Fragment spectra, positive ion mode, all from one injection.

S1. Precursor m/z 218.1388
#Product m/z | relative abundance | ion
141.091 | 999 | C8H13O2+ loss of C2H7NO2
113.096 | 577 | C7H13O+
123.081 | 453 | C8H11O+ loss of C2H9NO3
183.102 | 434 | C10H15O3+ loss of H2O + NH3
201.112 | 331 | C10H17O4+ loss of NH3
95.086 | 263 | C7H11+
151.075 | 250 | C9H11O2+ loss of CH9NO2
81.070 | 128 | C6H9+
137.096 | 107 | C9H13O+ loss of CH7NO3
190.086 | 93 | 
ID: Composition C10H20NO4+; not identified further. Observed at 6.1 min.

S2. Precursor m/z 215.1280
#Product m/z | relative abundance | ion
133.101 | 999 | C10H13+ loss of CH6O4
215.128 | 905 | precursor
151.112 | 529 | C10H15O+ loss of CH2O2 + H2O
109.101 | 196 | C8H13+
161.096 | 184 | C11H13O+ loss of 3 H2O
91.054 | 177 | C7H7+
165.091 | 150 | C10H13O2+ loss of CH6O2
183.102 | 138 | C10H15O3+ loss of CH4O
197.117 | 115 | C11H17O3+ loss of H2O
107.086 | 108 | C8H11+
ID: Composition C11H19O4+; not identified further. Observed at 6.1 min.

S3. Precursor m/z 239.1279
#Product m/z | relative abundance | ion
221.118 | 999 | C13H17O3+ loss of H2O
239.127 | 820 | precursor
137.096 | 798 | C9H13O+
125.096 | 720 | C8H13O+
179.107 | 712 | C11H15O2+ loss of C2H4O2
85.029 | 700 | C4H5O2+
161.096 | 533 | C11H13O+ loss of C2H6O3
107.086 | 519 | C8H11+
95.086 | 491 | C7H11+
93.070 | 459 | C7H9+
ID: Composition C13H19O4+; not identified further. Observed at 6.3 min.

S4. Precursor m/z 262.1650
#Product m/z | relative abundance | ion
167.107 | 999 | C10H15O2+ loss of C2H9NO3
195.102 | 555 | C11H15O3+ loss of CH9NO2
213.112 | 400 | C11H17O4+ loss of CH7NO
149.096 | 277 | C10H13O+
181.122 | 186 | C11H17O2+ loss of CH7NO3
227.128 | 129 | C12H19O4+ loss of H2O + NH3
209.117 | 122 | C12H17O3+ loss of 2 H2O + NH3
177.091 | 114 | C11H13O2+ loss of CH11NO3
131.086 | 99 | C10H11+
121.101 | 94 | 
ID: Ion C12H24NO5+, likely [M+NH4]+ of C12H20O5; structure open. Observed at 6.3 min.

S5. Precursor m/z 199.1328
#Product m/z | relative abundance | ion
121.101 | 999 | 
181.122 | 579 | C11H17O2+ loss of H2O
163.112 | 516 | C11H15O+ loss of 2 H2O
119.086 | 476 | C9H11+ loss of C2H8O3
145.101 | 377 | 
123.080 | 296 | C8H11O+ loss of C3H8O2
139.112 | 250 | C9H15O+ loss of C2H4O2
135.117 | 241 | C10H15+ loss of CH2O2 + H2O
97.065 | 235 | C6H9O+
93.070 | 183 | C7H9+
ID: Level 3: related to the [M+H-H2O]+ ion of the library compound, CC(C)(O)C1CC=C(CCO)C(O)C1, with +O (+15.9949 Da). Ion formula C11H19O3+. The link is tentative. Observed at 6.2 min.

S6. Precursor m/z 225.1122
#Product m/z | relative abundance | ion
179.107 | 999 | C11H15O2+ loss of CH2O2
109.101 | 960 | C8H13+
161.096 | 588 | C11H13O+ loss of CH2O2 + H2O
207.102 | 419 | C12H15O3+ loss of H2O
99.044 | 353 | C5H7O2+
165.091 | 298 | C10H13O2+ loss of C2H4O2
189.091 | 293 | C12H13O2+ loss of 2 H2O
119.086 | 292 | C9H11+
207.138 | 291 | 
133.101 | 263 | C10H13+ loss of C2H4O4
ID: Composition C12H17O4+; not identified further. Observed at 6.2 min.

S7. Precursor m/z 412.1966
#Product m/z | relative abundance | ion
377.160 | 999 | C20H25O7+ loss of H2O + NH3
331.154 | 645 | C19H23O5+ loss of CH7NO3
395.171 | 629 | C20H27O8+ loss of NH3
359.149 | 500 | C20H23O6+ loss of 2 H2O + NH3
349.165 | 497 | C19H25O6+ loss of CH5NO2
317.139 | 337 | C18H21O5+ loss of C2H9NO3
313.143 | 305 | C19H21O4+ loss of CH9NO4
285.149 | 255 | C18H21O3+
299.128 | 241 | C18H19O4+
271.133 | 205 | C17H19O3+
ID: Ion C20H30NO8+, likely [M+NH4]+ of C20H26O8; structure open. Observed at 6.1 min.

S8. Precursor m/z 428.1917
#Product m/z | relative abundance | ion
393.154 | 999 | C20H25O8+ loss of H2O + NH3
347.149 | 581 | C19H23O6+ loss of CH7NO3
411.162 | 570 | 
375.143 | 508 | C20H23O7+ loss of 2 H2O + NH3
375.181 | 508 | 
393.193 | 478 | 
365.160 | 473 | C19H25O7+ loss of CH5NO2
333.134 | 378 | C18H21O6+ loss of C2H9NO3
287.128 | 336 | C17H19O4+
351.144 | 330 | C18H23O7+ loss of C2H7NO2
ID: Ion C20H30NO9+, likely [M+NH4]+ of C20H26O9; structure open. Observed at 6.1 min.

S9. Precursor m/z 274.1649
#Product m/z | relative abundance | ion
225.112 | 999 | C12H17O4+ loss of CH7NO
179.107 | 754 | C11H15O2+ loss of C2H9NO3
207.102 | 573 | C12H15O3+ loss of CH9NO2
189.091 | 288 | C12H13O2+ loss of CH11NO3
161.096 | 224 | C11H13O+
111.044 | 71 | C6H7O2+
197.117 | 70 | C11H17O3+ loss of C2H7NO2
151.112 | 69 | C10H15O+
133.101 | 61 | C10H13+
239.128 | 45 | C13H19O4+ loss of H2O + NH3
ID: Composition C13H24NO5+; not identified further. Observed at 6.2 min.

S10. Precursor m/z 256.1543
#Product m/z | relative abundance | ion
111.044 | 999 | C6H7O2+
239.128 | 532 | C13H19O4+ loss of NH3
111.080 | 466 | C7H11O+
193.122 | 229 | C12H17O2+ loss of CH5NO2
121.101 | 182 | 
221.117 | 146 | C13H17O3+ loss of H2O + NH3
109.065 | 95 | C7H9O+
175.112 | 59 | C12H15O+ loss of CH7NO3
123.081 | 44 | C8H11O+
256.153 | 44 | precursor
ID: Composition C13H22NO4+; not identified further. Observed at 6.2 min.

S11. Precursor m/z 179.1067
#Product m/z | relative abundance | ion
179.107 | 999 | precursor
161.096 | 967 | C11H13O+ loss of H2O
133.101 | 874 | C10H13+ loss of CH2O2
119.086 | 813 | C9H11+ loss of C2H4O2
91.054 | 388 | C7H7+ loss of C4H8O2
151.112 | 380 | C10H15O+ loss of CO
105.070 | 379 | C8H9+ loss of C3H6O2
143.086 | 271 | C11H11+ loss of 2 H2O
137.096 | 212 | C9H13O+ loss of C2H2O
117.070 | 133 | C9H9+ loss of C2H6O2
ID: Composition C11H15O2+; not identified further. Possibly formed in the source. Observed at 6.1 min.

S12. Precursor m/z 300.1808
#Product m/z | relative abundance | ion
265.144 | 999 | C15H21O4+ loss of H2O + NH3
283.154 | 495 | C15H23O5+ loss of NH3
223.133 | 465 | C13H19O3+ loss of C2H7NO2
247.133 | 429 | C15H19O3+ loss of 2 H2O + NH3
205.122 | 256 | C13H17O2+ loss of C2H9NO3
99.044 | 224 | C5H7O2+
265.108 | 176 | 
167.107 | 167 | C10H15O2+
283.118 | 161 | 
219.138 | 138 | C14H19O2+ loss of CH7NO3
ID: Ion C15H26NO5+, likely [M+NH4]+ of C15H22O5; structure open. Observed at 6.1 min.

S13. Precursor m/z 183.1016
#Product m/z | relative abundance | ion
141.091 | 999 | C8H13O2+ loss of C2H2O
183.102 | 740 | precursor
165.091 | 426 | C10H13O2+ loss of H2O
123.081 | 376 | C8H11O+ loss of C2H4O2
95.086 | 329 | C7H11+ loss of C3H4O3
137.096 | 291 | C9H13O+ loss of CH2O2
155.107 | 185 | C9H15O2+ loss of CO
151.076 | 169 | C9H11O2+ loss of CH4O
81.070 | 140 | C6H9+
119.086 | 120 | C9H11+ loss of CH2O2 + H2O
ID: Composition C10H15O3+; not identified further. Observed at 6.1 min.

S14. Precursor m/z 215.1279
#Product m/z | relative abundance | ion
129.091 | 999 | C7H13O2+ loss of C4H6O2
155.107 | 648 | C9H15O2+ loss of C2H4O2
97.065 | 400 | C6H9O+
101.096 | 317 | C6H13O+
197.117 | 198 | C11H17O3+ loss of H2O
95.086 | 175 | C7H11+
113.096 | 169 | C7H13O+
169.122 | 140 | C10H17O2+ loss of CH2O2
137.096 | 107 | C9H13O+ loss of C2H6O3
109.065 | 78 | C7H9O+
ID: Composition C11H19O4+; not identified further. Observed at 6.3 min.

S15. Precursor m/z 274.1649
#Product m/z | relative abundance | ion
179.107 | 999 | C11H15O2+ loss of C2H9NO3
225.112 | 487 | C12H17O4+ loss of CH7NO
243.123 | 380 | C12H19O5+ loss of CH5N
207.102 | 320 | C12H15O3+ loss of CH9NO2
161.096 | 320 | C11H13O+
257.139 | 172 | C13H21O5+ loss of NH3
119.086 | 161 | C9H11+
189.091 | 130 | C12H13O2+ loss of CH11NO3
133.101 | 69 | C10H13+
107.086 | 65 | C8H11+
ID: Composition C13H24NO5+; not identified further. Observed at 6.1 min.

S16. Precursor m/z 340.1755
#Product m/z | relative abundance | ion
305.139 | 999 | C17H21O5+ loss of H2O + NH3
323.150 | 844 | C17H23O6+ loss of NH3
277.145 | 429 | C16H21O4+ loss of CH5NO2
259.134 | 368 | C16H19O3+ loss of CH7NO3
305.175 | 320 | 
287.129 | 309 | C17H19O4+ loss of 2 H2O + NH3
287.165 | 244 | 
217.123 | 238 | C14H17O2+
231.138 | 215 | C15H19O2+
245.118 | 214 | C15H17O3+ loss of C2H9NO3
ID: Ion C17H26NO6+, likely [M+NH4]+ of C17H22O6; structure open. Observed at 6.3 min.

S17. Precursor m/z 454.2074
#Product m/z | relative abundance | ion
419.171 | 999 | C22H27O8+ loss of H2O + NH3
401.157 | 672 | 
373.165 | 604 | C21H25O6+ loss of CH7NO3
437.185 | 524 | 
391.177 | 515 | 
355.154 | 363 | C21H23O5+ loss of CH9NO4
341.139 | 333 | C20H21O5+
313.144 | 317 | C19H21O4+
327.160 | 314 | C20H23O4+
383.147 | 276 | 
ID: Ion C22H32NO9+, likely [M+NH4]+ of C22H28O9; structure open. Class: Prenol lipids. Observed at 6.1 min.

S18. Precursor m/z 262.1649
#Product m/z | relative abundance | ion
195.102 | 999 | C11H15O3+ loss of CH9NO2
213.112 | 764 | C11H17O4+ loss of CH7NO
227.128 | 662 | C12H19O4+ loss of H2O + NH3
153.091 | 380 | C9H13O2+
167.107 | 287 | C10H15O2+ loss of C2H9NO3
149.096 | 206 | C10H13O+
131.086 | 181 | C10H11+
121.101 | 132 | 
139.112 | 119 | C9H15O+
234.081 | 117 | 
ID: Ion C12H24NO5+, likely [M+NH4]+ of C12H20O5; structure open. Observed at 6.2 min.

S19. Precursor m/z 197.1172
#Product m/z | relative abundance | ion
169.122 | 999 | C10H17O2+ loss of CO
137.096 | 203 | 
151.112 | 187 | 
109.101 | 162 | C8H13+ loss of C3H4O3
179.107 | 137 | C11H15O2+ loss of H2O
197.117 | 131 | precursor
81.070 | 125 | C6H9+
133.101 | 116 | C10H13+ loss of CH2O2 + H2O
137.060 | 99 | C8H9O2+ loss of C3H8O
123.081 | 84 | C8H11O+ loss of C3H6O2
ID: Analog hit: Geranic acid | CC(C)=CCCC(C)=CC(=O)O | [M+H-H2O]+ | delta +46.0055 | +CH2O2. That gives C11H17O3+. Treat the relationship as a lead only. Co-elutes with S14, which gives this ion as a fragment: possibly formed in the source. Observed at 6.2 min.

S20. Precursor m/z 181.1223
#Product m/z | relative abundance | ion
121.101 | 999 | 
181.122 | 724 | precursor
123.081 | 553 | C8H11O+ loss of C3H6O
163.112 | 498 | C11H15O+ loss of H2O
145.101 | 330 | C11H13+ loss of 2 H2O
119.086 | 312 | C9H11+ loss of C2H6O2
93.070 | 265 | C7H9+ loss of C4H8O2
139.112 | 227 | C9H15O+ loss of C2H2O
107.086 | 220 | C8H11+ loss of C3H6O2
109.065 | 220 | C7H9O+ loss of C4H8O
ID: Composition C11H17O2+; not identified further. Possibly formed in the source. Observed at 6.2 min.

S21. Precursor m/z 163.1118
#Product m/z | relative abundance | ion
163.112 | 999 | precursor
107.086 | 179 | C8H11+ loss of C3H4O
145.101 | 143 | C11H13+ loss of H2O
93.070 | 125 | C7H9+ loss of C4H6O
135.117 | 101 | C10H15+ loss of CO
121.101 | 77 | 
79.054 | 75 | C6H7+ loss of C5H8O
135.081 | 65 | C9H11O+ loss of C2H4
119.086 | 60 | C9H11+ loss of C2H4O
117.070 | 58 | C9H9+ loss of C2H6O
ID: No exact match. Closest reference: 6-[(2Z)-pent-2-en-1-yl]oxan-2-one, CCC=CCC1CCCC(=O)O1 ([M+H-H2O]+ 151.1117), shifted by +12.0000 (+C). Ion formula C11H15O+. Treat the relationship as a lead only. Observed at 6.3 min.

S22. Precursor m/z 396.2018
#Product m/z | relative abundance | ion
361.165 | 999 | C20H25O6+ loss of H2O + NH3
379.176 | 780 | C20H27O7+ loss of NH3
315.159 | 619 | C19H23O4+ loss of CH7NO3
343.154 | 541 | C20H23O5+ loss of 2 H2O + NH3
333.170 | 436 | C19H25O5+ loss of CH5NO2
361.127 | 398 | 
379.137 | 378 | 
297.148 | 285 | C19H21O3+ loss of CH9NO4
333.133 | 258 | C18H21O6+ loss of C2H9NO
255.138 | 232 | C17H19O2+
ID: Ion C20H30NO7+, likely [M+NH4]+ of C20H26O7; structure open. Observed at 6.3 min.

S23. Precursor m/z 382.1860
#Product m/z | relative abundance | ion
347.150 | 999 | C19H23O6+ loss of H2O + NH3
365.161 | 897 | C19H25O7+ loss of NH3
319.155 | 565 | C18H23O5+ loss of CH5NO2
301.145 | 469 | C18H21O4+ loss of CH7NO3
347.187 | 420 | 
329.139 | 351 | C19H21O5+ loss of 2 H2O + NH3
329.176 | 310 | 
287.129 | 286 | 
382.188 | 221 | precursor
255.138 | 211 | C17H19O2+
ID: Ion C19H28NO7+, likely [M+NH4]+ of C19H24O7; structure open. Observed at 6.3 min.

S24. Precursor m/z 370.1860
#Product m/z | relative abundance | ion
335.149 | 999 | C18H23O6+ loss of H2O + NH3
353.159 | 698 | C18H25O7+ loss of NH3
307.154 | 539 | C17H23O5+ loss of CH5NO2
289.144 | 504 | C17H21O4+ loss of CH7NO3
317.138 | 455 | C18H21O5+ loss of 2 H2O + NH3
335.186 | 258 | 
275.128 | 252 | C16H19O4+ loss of C2H9NO3
317.175 | 240 | 
165.091 | 237 | C10H13O2+
271.133 | 227 | C17H19O3+ loss of CH9NO4
ID: Ion C18H28NO7+, likely [M+NH4]+ of C18H24O7; structure open. Observed at 6.1 min.

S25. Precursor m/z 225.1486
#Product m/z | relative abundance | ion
123.080 | 999 | C8H11O+
167.107 | 387 | C10H15O2+ loss of C3H6O
149.096 | 219 | C10H13O+ loss of C3H8O2
147.117 | 213 | C11H15+ loss of C2H6O3
107.086 | 210 | C8H11+
137.096 | 179 | C9H13O+ loss of C4H8O2
225.149 | 133 | precursor
189.127 | 96 | C13H17O+ loss of 2 H2O
125.096 | 82 | C8H13O+
95.086 | 75 | C7H11+
ID: Composition C13H21O3+; not identified further. Observed at 6.4 min.

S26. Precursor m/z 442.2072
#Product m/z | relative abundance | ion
407.171 | 999 | C21H27O8+ loss of H2O + NH3
389.159 | 566 | C21H25O7+ loss of 2 H2O + NH3
361.164 | 536 | C20H25O6+ loss of CH7NO3
425.187 | 479 | 
379.177 | 473 | 
329.138 | 421 | C19H21O5+
347.150 | 385 | C19H23O6+ loss of C2H9NO3
375.146 | 294 | 
343.154 | 293 | C20H23O5+ loss of CH9NO4
301.144 | 278 | C18H21O4+
ID: Ion C21H32NO9+, likely [M+NH4]+ of C21H28O9; structure open. Observed at 6.2 min.

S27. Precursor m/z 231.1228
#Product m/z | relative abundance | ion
139.075 | 999 | C8H11O2+ loss of C3H8O3
167.070 | 680 | C9H11O3+ loss of C2H8O2
93.070 | 187 | C7H9+
111.081 | 149 | C7H11O+
121.065 | 85 | C8H9O+
199.097 | 64 | C10H15O4+ loss of CH4O
171.102 | 55 | C9H15O3+ loss of C2H4O2
ID: Ion C11H19O5+, likely [M+H]+ of C11H18O5; structure open. Observed at 6.3 min.
Structure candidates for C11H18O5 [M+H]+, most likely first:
- 0.18 dimethyl 4-oxononanedioate, COC(=O)CCCCC(=O)CCC(=O)OC
- 0.82 not listed

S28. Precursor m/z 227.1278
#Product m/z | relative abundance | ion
169.086 | 999 | C9H13O3+ loss of C3H6O
109.065 | 847 | C7H9O+
153.091 | 831 | C9H13O2+ loss of C3H6O2
195.102 | 814 | C11H15O3+ loss of CH4O
167.107 | 648 | C10H15O2+ loss of C2H4O2
131.086 | 603 | C10H11+ loss of C2H8O4
149.096 | 573 | C10H13O+ loss of C2H6O3
121.101 | 552 | 
123.081 | 428 | C8H11O+
125.096 | 424 | C8H13O+
ID: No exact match. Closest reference: Methyl jasmonate, CCC=CCC1C(=O)CCC1CC(=O)OC ([M+H]+ 225.1485), shifted by +1.9793 (+O -CH2). That gives C12H18O4 ([M+H]+). Treat the relationship as a lead only. Observed at 6.2 min.

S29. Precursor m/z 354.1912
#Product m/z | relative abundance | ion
319.154 | 999 | C18H23O5+ loss of H2O + NH3
337.165 | 819 | C18H25O6+ loss of NH3
301.144 | 426 | C18H21O4+ loss of 2 H2O + NH3
291.159 | 394 | C17H23O4+ loss of CH5NO2
273.149 | 380 | C17H21O3+ loss of CH7NO3
337.128 | 289 | 
319.118 | 252 | 
291.123 | 210 | C16H19O5+ loss of C2H9NO
245.154 | 180 | C16H21O2+
231.139 | 166 | C15H19O2+
ID: Ion C18H28NO6+, likely [M+NH4]+ of C18H24O6; structure open. Observed at 6.3 min.

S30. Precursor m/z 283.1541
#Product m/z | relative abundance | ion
265.144 | 999 | C15H21O4+ loss of H2O
205.123 | 904 | C13H17O2+ loss of C2H6O3
247.133 | 738 | C15H19O3+ loss of 2 H2O
115.123 | 661 | 
237.149 | 531 | C14H21O3+ loss of CH2O2
123.080 | 484 | C8H11O+
109.101 | 477 | C8H13+
283.154 | 455 | precursor
99.044 | 399 | C5H7O2+
219.138 | 371 | C14H19O2+ loss of CH2O2 + H2O
ID: Composition C15H23O5+; not identified further. Observed at 6.3 min.

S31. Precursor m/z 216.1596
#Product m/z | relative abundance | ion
181.122 | 999 | C11H17O2+ loss of H2O + NH3
163.112 | 828 | C11H15O+ loss of 2 H2O + NH3
199.133 | 317 | 
121.101 | 170 | 
135.117 | 165 | 
145.101 | 130 | C11H13+ loss of H9NO3
107.086 | 111 | C8H11+
125.096 | 56 | C8H13O+ loss of C3H9NO2
79.054 | 44 | C6H7+
119.086 | 43 | C9H11+ loss of C2H11NO3
ID: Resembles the [M+NH4]+ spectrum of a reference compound (CC(C)(O)C1CC=C(CCO)C(O)C1, m/z 218.1751); the precursor differs by -H2. Likely C11H18O3, observed as [M+NH4]+. The scaffold is a hypothesis. Observed at 6.3 min.

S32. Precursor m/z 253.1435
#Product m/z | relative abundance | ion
235.133 | 999 | C14H19O3+ loss of H2O
253.143 | 640 | precursor
207.138 | 623 | C13H19O2+ loss of CH2O2
217.123 | 496 | C14H17O2+ loss of 2 H2O
193.122 | 331 | C12H17O2+ loss of C2H4O2
189.127 | 295 | C13H17O+ loss of CH2O2 + H2O
175.112 | 256 | C12H15O+ loss of C2H6O3
123.081 | 202 | C8H11O+
97.065 | 197 | C6H9O+
151.075 | 176 | C9H11O2+
ID: Composition C14H21O4+; not identified further. Observed at 6.1 min.

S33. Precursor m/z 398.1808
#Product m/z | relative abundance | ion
363.143 | 999 | C19H23O7+ loss of H2O + NH3
363.181 | 698 | 
381.154 | 690 | C19H25O8+ loss of NH3
317.139 | 617 | C18H21O5+ loss of CH7NO3
335.149 | 533 | C18H23O6+ loss of CH5NO2
345.170 | 479 | 
317.175 | 412 | 
345.133 | 400 | C19H21O6+ loss of 2 H2O + NH3
303.123 | 306 | C17H19O5+ loss of C2H9NO3
131.070 | 298 | C6H11O3+
ID: Ion C19H28NO8+, likely [M+NH4]+ of C19H24O8; structure open. Observed at 6.1 min.

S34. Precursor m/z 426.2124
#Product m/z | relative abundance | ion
391.176 | 999 | C21H27O7+ loss of H2O + NH3
373.165 | 616 | C21H25O6+ loss of 2 H2O + NH3
345.170 | 609 | C20H25O5+ loss of CH7NO3
391.137 | 541 | 
409.195 | 466 | 
363.181 | 406 | C20H27O6+ loss of CH5NO2
327.159 | 373 | C20H23O4+ loss of CH9NO4
409.148 | 357 | 
331.154 | 336 | C19H23O5+ loss of C2H9NO3
363.143 | 329 | 
ID: Ion C21H32NO8+, likely [M+NH4]+ of C21H28O8; structure open. Class: Prenol lipids. Observed at 6.3 min.

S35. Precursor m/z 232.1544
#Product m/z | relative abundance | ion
215.128 | 999 | C11H19O4+ loss of NH3
133.101 | 319 | C10H13+ loss of CH9NO4
151.112 | 199 | C10H15O+ loss of CH7NO3
197.117 | 125 | C11H17O3+ loss of H2O + NH3
109.101 | 58 | C8H13+
155.107 | 55 | C9H15O2+ loss of C2H7NO2
183.102 | 52 | C10H15O3+ loss of CH7NO
161.096 | 49 | C11H13O+ loss of H9NO3
165.091 | 46 | C10H13O2+ loss of CH9NO2
91.054 | 45 | C7H7+
ID: Composition C11H22NO4+; not identified further. Observed at 6.1 min.

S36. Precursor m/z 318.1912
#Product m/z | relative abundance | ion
265.144 | 999 | C15H21O4+ loss of 2 H2O + NH3
247.133 | 472 | C15H19O3+ loss of H9NO3
237.149 | 412 | C14H21O3+ loss of CH7NO3
205.123 | 170 | C13H17O2+
219.138 | 94 | C14H19O2+ loss of CH9NO4
283.154 | 91 | C15H23O5+ loss of H2O + NH3
223.133 | 75 | C13H19O3+ loss of C2H9NO3
111.044 | 69 | C6H7O2+
99.044 | 56 | C5H7O2+
79.054 | 56 | C6H7+
ID: Composition C15H28NO6+; not identified further. Observed at 6.3 min.

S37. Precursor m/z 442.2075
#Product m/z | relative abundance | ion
407.169 | 999 | C21H27O8+ loss of H2O + NH3
410.227 | 830 | 
389.157 | 550 | 
347.149 | 485 | C19H23O6+ loss of C2H9NO3
361.164 | 485 | C20H25O6+ loss of CH7NO3
425.184 | 452 | 
379.178 | 367 | 
329.139 | 361 | C19H21O5+
343.154 | 320 | C20H23O5+ loss of CH9NO4
301.144 | 311 | C18H21O4+
ID: Composition C21H32NO9+; not identified further. Observed at 6.3 min.

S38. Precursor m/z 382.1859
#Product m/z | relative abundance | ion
347.150 | 999 | C19H23O6+ loss of H2O + NH3
365.161 | 951 | C19H25O7+ loss of NH3
301.145 | 571 | C18H21O4+ loss of CH7NO3
329.140 | 474 | C19H21O5+ loss of 2 H2O + NH3
319.155 | 462 | 
347.188 | 302 | 
329.176 | 228 | 
382.187 | 227 | precursor
305.139 | 226 | C17H21O5+ loss of C2H7NO2
283.134 | 212 | C18H19O3+ loss of CH9NO4
ID: Composition C19H28NO7+; not identified further. Observed at 6.1 min.

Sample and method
Source given for the study: environmental samples
Study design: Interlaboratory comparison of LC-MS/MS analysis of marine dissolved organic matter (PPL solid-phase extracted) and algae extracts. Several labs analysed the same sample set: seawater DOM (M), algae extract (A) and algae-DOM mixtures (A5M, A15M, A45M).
Extract: PPL solid-phase extraction
Method: laboratory 1
Material: algae extract 45% in marine DOM
Study: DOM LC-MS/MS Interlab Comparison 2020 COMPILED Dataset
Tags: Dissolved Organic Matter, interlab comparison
